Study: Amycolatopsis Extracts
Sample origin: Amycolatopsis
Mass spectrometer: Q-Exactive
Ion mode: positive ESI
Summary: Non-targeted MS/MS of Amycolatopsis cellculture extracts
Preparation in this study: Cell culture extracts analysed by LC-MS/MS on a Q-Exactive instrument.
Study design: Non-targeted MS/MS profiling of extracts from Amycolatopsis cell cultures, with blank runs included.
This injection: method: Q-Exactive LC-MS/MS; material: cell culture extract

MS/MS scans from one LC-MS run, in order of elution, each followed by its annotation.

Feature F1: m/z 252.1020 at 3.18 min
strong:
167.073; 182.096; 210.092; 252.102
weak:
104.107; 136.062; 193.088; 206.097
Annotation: Composition C16H14NO2+; not identified further. Estimated probability 0.98.
Fragment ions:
m/z 252.102 C16H14NO2+ (precursor)
m/z 210.092 C14H12NO+
m/z 206.097 C15H12N+
m/z 193.088 C14H11N+•
m/z 182.096 C13H12N+
m/z 167.073 C12H9N+•

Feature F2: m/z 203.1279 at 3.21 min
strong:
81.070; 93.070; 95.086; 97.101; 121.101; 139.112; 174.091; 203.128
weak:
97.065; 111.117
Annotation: C10H19O4+; most likely C10H18O4 as [M+H]+. No structure assigned. Estimated probability 0.95.
Fragment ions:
m/z 203.128 C10H19O4+ (precursor)
m/z 139.112 C9H15O+
m/z 121.101 C9H13+
m/z 111.117 C8H15+
m/z 97.101 C7H13+
m/z 97.065 C6H9O+
m/z 95.086 C7H11+
m/z 93.070 C7H9+
m/z 81.070 C6H9+
Candidates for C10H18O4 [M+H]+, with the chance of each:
Sebacic acid, O=C(O)CCCCCCCCC(=O)O 37%
other 63%

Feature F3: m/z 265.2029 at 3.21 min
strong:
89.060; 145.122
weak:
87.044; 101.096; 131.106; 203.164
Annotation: C13H29O5+; most likely C13H28O5 as [M+H]+. No structure assigned. Likely class: Organooxygen compounds. Estimated probability 0.95.
Fragment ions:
m/z 203.164 C11H23O3+
m/z 145.122 C8H17O2+
m/z 131.106 C7H15O2+
m/z 101.096 C6H13O+
m/z 89.060 C4H9O2+
m/z 87.044 C4H7O2+
Candidates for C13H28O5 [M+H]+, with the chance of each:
1-[2-[2-(2-butoxyethoxy)ethoxy]ethoxy]propan-2-ol, CCCCOCCOCCOCCOCC(C)O 23%
3-[2-[2-(2-butoxyethoxy)ethoxy]ethoxy]propan-1-ol, CCCCOCCOCCOCCOCCCO (in silico) 5%
other 72%
